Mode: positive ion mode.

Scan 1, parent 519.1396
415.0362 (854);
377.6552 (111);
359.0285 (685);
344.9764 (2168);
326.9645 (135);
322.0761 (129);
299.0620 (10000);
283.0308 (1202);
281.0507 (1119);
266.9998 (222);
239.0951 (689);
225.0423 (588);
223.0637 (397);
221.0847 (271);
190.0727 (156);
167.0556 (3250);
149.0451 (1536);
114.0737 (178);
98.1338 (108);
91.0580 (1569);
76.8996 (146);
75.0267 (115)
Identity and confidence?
No confident match or formula. It comes off at 411 s.

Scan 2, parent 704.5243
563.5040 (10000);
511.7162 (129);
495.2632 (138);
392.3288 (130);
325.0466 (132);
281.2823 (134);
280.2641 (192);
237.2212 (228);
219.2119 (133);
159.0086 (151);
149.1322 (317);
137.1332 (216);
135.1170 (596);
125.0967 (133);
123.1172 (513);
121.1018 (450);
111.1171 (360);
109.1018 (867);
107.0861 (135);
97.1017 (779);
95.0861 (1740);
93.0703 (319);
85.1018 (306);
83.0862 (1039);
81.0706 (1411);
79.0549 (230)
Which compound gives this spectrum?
phosphatidylethanolamine; PE 33:1; C38H74NO8P; [M+H]+. It comes off at 414 s.
Fragment ions: 563.5040 C36H67O4+ | 135.1170 C10H15+ | 123.1172 C9H15+ | 121.1018 C9H13+ | 109.1018 C8H13+ | 97.1017 C7H13+ | 95.0861 C7H11+ | 83.0862 C6H11+ | 81.0706 C6H9+

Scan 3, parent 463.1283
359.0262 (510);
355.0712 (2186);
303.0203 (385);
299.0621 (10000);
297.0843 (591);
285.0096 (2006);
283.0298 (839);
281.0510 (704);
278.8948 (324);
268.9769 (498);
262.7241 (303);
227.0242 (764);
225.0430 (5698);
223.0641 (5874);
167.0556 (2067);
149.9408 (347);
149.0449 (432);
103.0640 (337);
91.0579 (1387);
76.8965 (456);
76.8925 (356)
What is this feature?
The ion is C23H22F3N2O3S+. Confidence 0.92. It comes off at 415 s.
Fragment ions: 299.0621 C16H9F2N2O2+ | 91.0579 C4H11S+

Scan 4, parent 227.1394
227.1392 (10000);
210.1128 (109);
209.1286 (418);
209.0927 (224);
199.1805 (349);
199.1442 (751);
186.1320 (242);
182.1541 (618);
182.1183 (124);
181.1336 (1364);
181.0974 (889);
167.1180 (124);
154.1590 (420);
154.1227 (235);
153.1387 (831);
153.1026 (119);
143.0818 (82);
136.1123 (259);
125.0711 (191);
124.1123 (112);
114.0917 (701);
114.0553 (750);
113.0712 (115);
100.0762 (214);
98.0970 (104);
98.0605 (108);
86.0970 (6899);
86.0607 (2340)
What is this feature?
Ion C11H19N2O3+, likely [M+H]+ of C11H18N2O3; structure open. Likely class: Carboxylic acids and derivatives. Confidence 0.85. It comes off at 415 s.
Fragment ions: 227.1392 precursor | 209.1286 C11H17N2O2+ | 199.1442 C10H19N2O2+ | 181.1336 C10H17N2O+ | 181.0974 C9H13N2O2+ | 153.1387 C9H17N2+ | 114.0917 C6H12NO+ | 114.0553 C5H8NO2+ | 86.0970 C5H12N+ | 86.0607 C4H8NO+
Structure candidates for C11H18N2O3 [M+H]+, most likely first: cyclo(L-Leu-L-4-Hyp), CC(C)CC1NC(=O)C2CC(O)CN2C1=O: 0.15 | CC(C)CC1NC(=O)C2C(O)CCN2C1=O: 0.11 | CCC(C)C1NC(=O)C2CC(O)CN2C1=O: 0.06 | CCC(C)C1NC(=O)C2C(O)CCN2C1=O: 0.04 | CC(C)CC1N=C(O)C2CCC(O)N2C1=O: 0.03 | something else: 0.61

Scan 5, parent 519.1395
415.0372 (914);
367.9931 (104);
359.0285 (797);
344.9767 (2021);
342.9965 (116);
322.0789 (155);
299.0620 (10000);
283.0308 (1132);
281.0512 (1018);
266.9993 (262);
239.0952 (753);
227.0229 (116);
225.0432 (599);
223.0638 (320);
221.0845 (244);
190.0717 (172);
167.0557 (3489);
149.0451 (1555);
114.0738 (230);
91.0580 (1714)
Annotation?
Not annotated. It comes off at 416 s.

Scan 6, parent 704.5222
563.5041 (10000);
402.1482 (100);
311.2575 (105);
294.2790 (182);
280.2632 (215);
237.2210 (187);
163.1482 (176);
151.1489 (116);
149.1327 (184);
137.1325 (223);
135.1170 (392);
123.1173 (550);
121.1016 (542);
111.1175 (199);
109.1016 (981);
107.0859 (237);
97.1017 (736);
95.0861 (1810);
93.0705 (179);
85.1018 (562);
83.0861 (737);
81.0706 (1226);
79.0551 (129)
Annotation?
[M+H]+ of PE 33:1, C38H74NO8P (rule-based lipid annotation). It comes off at 418 s.
Fragment ions: 563.5041 C36H67O4+ | 123.1173 C9H15+ | 121.1016 C9H13+ | 109.1016 C8H13+ | 97.1017 C7H13+ | 95.0861 C7H11+ | 85.1018 C6H13+ | 83.0861 C6H11+ | 81.0706 C6H9+

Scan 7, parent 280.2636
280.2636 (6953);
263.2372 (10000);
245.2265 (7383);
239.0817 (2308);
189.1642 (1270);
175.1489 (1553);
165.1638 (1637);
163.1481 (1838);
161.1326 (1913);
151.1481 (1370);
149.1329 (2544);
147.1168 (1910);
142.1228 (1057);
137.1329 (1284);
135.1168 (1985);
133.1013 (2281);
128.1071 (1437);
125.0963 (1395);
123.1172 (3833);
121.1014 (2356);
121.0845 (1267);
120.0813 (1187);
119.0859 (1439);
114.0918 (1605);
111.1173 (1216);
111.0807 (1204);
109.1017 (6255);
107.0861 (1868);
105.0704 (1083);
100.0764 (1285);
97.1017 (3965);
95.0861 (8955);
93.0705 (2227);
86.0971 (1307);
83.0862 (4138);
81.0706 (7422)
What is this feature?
The ion is C18H34NO+. Likely class: Fatty Acyls. Confidence 1.00. It comes off at 419 s.
Fragment ions: 280.2636 precursor | 263.2372 C18H31O+ | 245.2265 C18H29+ | 165.1638 C12H21+ | 163.1481 C12H19+ | 151.1481 C11H19+ | 149.1329 C11H17+ | 147.1168 C11H15+ | 142.1228 C8H16NO+ | 137.1329 C10H17+ | 135.1168 C10H15+ | 133.1013 C10H13+ | 128.1071 C7H14NO+ | 125.0963 C8H13O+ | 123.1172 C9H15+ | 121.1014 C9H13+ | 120.0813 C8H10N+ | 119.0859 C9H11+ | 114.0918 C6H12NO+ | 111.1173 C8H15+ | 111.0807 C7H11O+ | 109.1017 C8H13+ | 107.0861 C8H11+ | 105.0704 C8H9+ | 100.0764 C5H10NO+ | 97.1017 C7H13+ | 95.0861 C7H11+ | 93.0705 C7H9+ | 86.0971 C5H12N+ | 83.0862 C6H11+ | 81.0706 C6H9+

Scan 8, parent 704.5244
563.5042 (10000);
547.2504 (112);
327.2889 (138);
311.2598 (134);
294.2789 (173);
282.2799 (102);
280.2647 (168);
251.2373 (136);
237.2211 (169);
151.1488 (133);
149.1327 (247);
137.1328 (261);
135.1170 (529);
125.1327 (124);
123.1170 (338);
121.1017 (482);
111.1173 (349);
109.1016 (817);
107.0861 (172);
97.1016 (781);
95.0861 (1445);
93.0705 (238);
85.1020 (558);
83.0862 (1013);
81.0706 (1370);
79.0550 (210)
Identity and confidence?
Level 3: PE 33:1 | C38H74NO8P | [M+H]+. It comes off at 420 s.
Fragment ions: 563.5042 C36H67O4+ | 135.1170 C10H15+ | 121.1017 C9H13+ | 109.1016 C8H13+ | 97.1016 C7H13+ | 95.0861 C7H11+ | 85.1020 C6H13+ | 83.0862 C6H11+ | 81.0706 C6H9+

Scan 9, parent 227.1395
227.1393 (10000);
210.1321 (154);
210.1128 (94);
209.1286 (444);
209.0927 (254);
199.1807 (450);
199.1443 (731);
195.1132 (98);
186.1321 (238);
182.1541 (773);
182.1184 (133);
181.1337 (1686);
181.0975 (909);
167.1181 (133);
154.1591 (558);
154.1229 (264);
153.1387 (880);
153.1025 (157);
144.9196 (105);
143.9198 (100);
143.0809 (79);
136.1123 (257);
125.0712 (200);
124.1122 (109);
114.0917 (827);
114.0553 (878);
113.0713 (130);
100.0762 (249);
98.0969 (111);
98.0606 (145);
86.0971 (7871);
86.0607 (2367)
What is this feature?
Ion C11H19N2O3+, likely [M+H]+ of C11H18N2O3; structure open. Confidence 0.85. It comes off at 420 s.
Fragment ions: 227.1393 precursor | 209.1286 C11H17N2O2+ | 199.1443 C10H19N2O2+ | 181.1337 C10H17N2O+ | 181.0975 C9H13N2O2+ | 153.1387 C9H17N2+ | 114.0917 C6H12NO+ | 114.0553 C5H8NO2+ | 86.0971 C5H12N+ | 86.0607 C4H8NO+
Structure candidates for C11H18N2O3 [M+H]+, most likely first: cyclo(L-Leu-L-4-Hyp), CC(C)CC1NC(=O)C2CC(O)CN2C1=O: 0.15 | CC(C)CC1NC(=O)C2C(O)CCN2C1=O: 0.11 | CCC(C)C1NC(=O)C2CC(O)CN2C1=O: 0.06 | CCC(C)C1NC(=O)C2C(O)CCN2C1=O: 0.04 | CC(C)CC1N=C(O)C2CCC(O)N2C1=O: 0.03 | something else: 0.61

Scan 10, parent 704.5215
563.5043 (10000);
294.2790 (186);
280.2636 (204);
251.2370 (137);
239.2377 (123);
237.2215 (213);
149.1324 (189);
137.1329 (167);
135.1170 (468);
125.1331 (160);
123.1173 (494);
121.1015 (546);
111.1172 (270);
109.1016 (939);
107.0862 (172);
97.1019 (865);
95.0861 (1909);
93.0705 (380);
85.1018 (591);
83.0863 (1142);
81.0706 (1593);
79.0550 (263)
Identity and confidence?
Lipid: PE 33:1 (C38H74NO8P, [M+H]+). It comes off at 422 s.
Fragment ions: 563.5043 C36H67O4+ | 135.1170 C10H15+ | 123.1173 C9H15+ | 121.1015 C9H13+ | 109.1016 C8H13+ | 97.1019 C7H13+ | 95.0861 C7H11+ | 85.1018 C6H13+ | 83.0863 C6H11+ | 81.0706 C6H9+

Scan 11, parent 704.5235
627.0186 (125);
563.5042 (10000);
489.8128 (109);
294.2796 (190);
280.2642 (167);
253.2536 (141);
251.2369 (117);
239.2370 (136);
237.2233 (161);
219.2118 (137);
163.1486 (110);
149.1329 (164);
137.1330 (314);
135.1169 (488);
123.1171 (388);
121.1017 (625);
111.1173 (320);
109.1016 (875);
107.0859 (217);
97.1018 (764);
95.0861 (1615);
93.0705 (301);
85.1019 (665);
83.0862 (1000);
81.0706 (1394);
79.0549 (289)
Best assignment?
Level 3: PE 33:1 | C38H74NO8P | [M+H]+. It comes off at 424 s.
Fragment ions: 563.5042 C36H67O4+ | 135.1169 C10H15+ | 121.1017 C9H13+ | 109.1016 C8H13+ | 97.1018 C7H13+ | 95.0861 C7H11+ | 85.1019 C6H13+ | 83.0862 C6H11+ | 81.0706 C6H9+

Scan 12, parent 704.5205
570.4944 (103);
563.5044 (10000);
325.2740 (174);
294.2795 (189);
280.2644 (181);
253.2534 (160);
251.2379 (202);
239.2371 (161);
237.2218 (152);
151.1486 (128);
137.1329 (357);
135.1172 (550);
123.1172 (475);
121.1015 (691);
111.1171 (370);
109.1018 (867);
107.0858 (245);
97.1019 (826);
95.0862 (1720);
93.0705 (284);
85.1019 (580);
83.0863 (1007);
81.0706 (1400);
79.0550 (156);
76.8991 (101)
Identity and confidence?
Lipid: PE 33:1 (C38H74NO8P, [M+H]+). It comes off at 425 s.
Fragment ions: 563.5044 C36H67O4+ | 135.1172 C10H15+ | 123.1172 C9H15+ | 121.1015 C9H13+ | 109.1018 C8H13+ | 97.1019 C7H13+ | 95.0862 C7H11+ | 85.1019 C6H13+ | 83.0863 C6H11+ | 81.0706 C6H9+

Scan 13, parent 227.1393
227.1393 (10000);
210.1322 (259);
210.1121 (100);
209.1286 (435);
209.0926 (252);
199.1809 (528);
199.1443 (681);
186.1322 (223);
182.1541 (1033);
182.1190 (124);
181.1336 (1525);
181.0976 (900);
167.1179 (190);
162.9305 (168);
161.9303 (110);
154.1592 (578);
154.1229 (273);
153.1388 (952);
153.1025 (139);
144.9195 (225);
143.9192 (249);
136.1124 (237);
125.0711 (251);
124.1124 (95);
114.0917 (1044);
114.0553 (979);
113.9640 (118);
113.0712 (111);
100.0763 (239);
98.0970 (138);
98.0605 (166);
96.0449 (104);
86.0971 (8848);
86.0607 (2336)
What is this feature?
Ion C11H19N2O3+, likely [M+H]+ of C11H18N2O3; structure open. Likely class: Carboxylic acids and derivatives. Confidence 0.85. It comes off at 426 s.
Fragment ions: 227.1393 precursor | 209.1286 C11H17N2O2+ | 199.1443 C10H19N2O2+ | 181.1336 C10H17N2O+ | 181.0976 C9H13N2O2+ | 153.1388 C9H17N2+ | 114.0917 C6H12NO+ | 114.0553 C5H8NO2+ | 86.0971 C5H12N+ | 86.0607 C4H8NO+
Structure candidates for C11H18N2O3 [M+H]+, most likely first: cyclo(L-Leu-L-4-Hyp), CC(C)CC1NC(=O)C2CC(O)CN2C1=O: 0.15 | CC(C)CC1NC(=O)C2C(O)CCN2C1=O: 0.11 | CCC(C)C1NC(=O)C2CC(O)CN2C1=O: 0.06 | CCC(C)C1NC(=O)C2C(O)CCN2C1=O: 0.04 | CC(C)CC1N=C(O)C2CCC(O)N2C1=O: 0.03 | something else: 0.61

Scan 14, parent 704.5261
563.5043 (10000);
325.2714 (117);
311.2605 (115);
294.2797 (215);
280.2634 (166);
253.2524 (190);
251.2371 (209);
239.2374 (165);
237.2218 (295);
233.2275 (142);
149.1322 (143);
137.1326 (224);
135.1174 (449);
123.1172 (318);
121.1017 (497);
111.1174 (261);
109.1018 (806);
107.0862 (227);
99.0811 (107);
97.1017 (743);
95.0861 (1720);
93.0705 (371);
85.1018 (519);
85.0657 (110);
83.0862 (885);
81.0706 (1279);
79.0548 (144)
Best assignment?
Level 3: PE 33:1 | C38H74NO8P | [M+H]+. It comes off at 430 s.
Fragment ions: 563.5043 C36H67O4+ | 135.1174 C10H15+ | 121.1017 C9H13+ | 109.1018 C8H13+ | 97.1017 C7H13+ | 95.0861 C7H11+ | 85.1018 C6H13+ | 83.0862 C6H11+ | 81.0706 C6H9+

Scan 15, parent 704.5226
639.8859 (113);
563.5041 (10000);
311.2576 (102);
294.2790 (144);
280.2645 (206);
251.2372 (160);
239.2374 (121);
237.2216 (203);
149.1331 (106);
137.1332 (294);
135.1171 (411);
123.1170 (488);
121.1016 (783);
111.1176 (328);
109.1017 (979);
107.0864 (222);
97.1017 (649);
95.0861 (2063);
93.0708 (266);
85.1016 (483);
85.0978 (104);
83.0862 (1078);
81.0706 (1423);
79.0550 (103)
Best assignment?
PE 33:1, C38H74NO8P, [M+H]+; phosphatidylethanolamine by its class-specific fragments. It comes off at 430 s.
Fragment ions: 563.5041 C36H67O4+ | 135.1171 C10H15+ | 123.1170 C9H15+ | 121.1016 C9H13+ | 109.1017 C8H13+ | 97.1017 C7H13+ | 95.0861 C7H11+ | 85.1016 C6H13+ | 83.0862 C6H11+ | 81.0706 C6H9+

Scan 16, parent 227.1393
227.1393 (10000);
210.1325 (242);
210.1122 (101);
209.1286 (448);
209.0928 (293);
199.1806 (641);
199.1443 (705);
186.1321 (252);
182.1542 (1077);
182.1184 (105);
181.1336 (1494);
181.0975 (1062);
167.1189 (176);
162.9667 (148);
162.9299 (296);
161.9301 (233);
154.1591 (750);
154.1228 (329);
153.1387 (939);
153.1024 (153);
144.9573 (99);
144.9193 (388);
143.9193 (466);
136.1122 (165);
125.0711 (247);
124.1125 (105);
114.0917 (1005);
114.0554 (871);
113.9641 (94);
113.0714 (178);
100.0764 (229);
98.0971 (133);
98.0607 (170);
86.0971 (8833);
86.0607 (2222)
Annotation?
Ion C11H19N2O3+, likely [M+H]+ of C11H18N2O3; structure open. Confidence 0.85. It comes off at 432 s.
Fragment ions: 227.1393 precursor | 209.1286 C11H17N2O2+ | 199.1443 C10H19N2O2+ | 181.1336 C10H17N2O+ | 181.0975 C9H13N2O2+ | 153.1387 C9H17N2+ | 114.0917 C6H12NO+ | 114.0554 C5H8NO2+ | 86.0971 C5H12N+ | 86.0607 C4H8NO+
Structure candidates for C11H18N2O3 [M+H]+, most likely first: cyclo(L-Leu-L-4-Hyp), CC(C)CC1NC(=O)C2CC(O)CN2C1=O: 0.15 | CC(C)CC1NC(=O)C2C(O)CCN2C1=O: 0.11 | CCC(C)C1NC(=O)C2CC(O)CN2C1=O: 0.06 | CCC(C)C1NC(=O)C2C(O)CCN2C1=O: 0.04 | CC(C)CC1N=C(O)C2CCC(O)N2C1=O: 0.03 | something else: 0.61

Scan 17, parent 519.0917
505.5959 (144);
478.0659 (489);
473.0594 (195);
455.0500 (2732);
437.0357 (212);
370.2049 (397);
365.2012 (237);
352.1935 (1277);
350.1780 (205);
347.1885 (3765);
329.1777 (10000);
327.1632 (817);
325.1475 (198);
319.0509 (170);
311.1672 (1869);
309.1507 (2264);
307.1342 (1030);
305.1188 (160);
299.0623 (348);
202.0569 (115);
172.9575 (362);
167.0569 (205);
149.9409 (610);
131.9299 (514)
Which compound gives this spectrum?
Unassigned. It comes off at 436 s.

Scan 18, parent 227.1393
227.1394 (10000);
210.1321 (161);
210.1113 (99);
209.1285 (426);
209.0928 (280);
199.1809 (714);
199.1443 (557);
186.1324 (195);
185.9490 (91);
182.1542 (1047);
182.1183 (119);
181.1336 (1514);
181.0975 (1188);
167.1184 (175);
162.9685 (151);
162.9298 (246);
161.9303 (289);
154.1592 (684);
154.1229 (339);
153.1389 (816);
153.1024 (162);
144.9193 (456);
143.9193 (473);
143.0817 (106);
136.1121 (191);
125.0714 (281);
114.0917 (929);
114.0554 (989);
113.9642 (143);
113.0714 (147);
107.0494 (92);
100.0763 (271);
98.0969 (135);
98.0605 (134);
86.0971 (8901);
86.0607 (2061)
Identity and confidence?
Ion C11H19N2O3+, likely [M+H]+ of C11H18N2O3; structure open. Likely class: Carboxylic acids and derivatives. Confidence 0.85. It comes off at 437 s.
Fragment ions: 227.1394 precursor | 209.1285 C11H17N2O2+ | 199.1443 C10H19N2O2+ | 181.1336 C10H17N2O+ | 181.0975 C9H13N2O2+ | 153.1389 C9H17N2+ | 114.0917 C6H12NO+ | 114.0554 C5H8NO2+ | 86.0971 C5H12N+ | 86.0607 C4H8NO+
Structure candidates for C11H18N2O3 [M+H]+, most likely first: cyclo(L-Leu-L-4-Hyp), CC(C)CC1NC(=O)C2CC(O)CN2C1=O: 0.15 | CC(C)CC1NC(=O)C2C(O)CCN2C1=O: 0.11 | CCC(C)C1NC(=O)C2CC(O)CN2C1=O: 0.06 | CCC(C)C1NC(=O)C2C(O)CCN2C1=O: 0.04 | CC(C)CC1N=C(O)C2CCC(O)N2C1=O: 0.03 | something else: 0.61

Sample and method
Mass spectrometer: Q Exactive
This injection: method: native ESI with post-column iron addition; extract: PPL SPE, not acidified; medium: iron-free medium; run type: medium control
Dataset: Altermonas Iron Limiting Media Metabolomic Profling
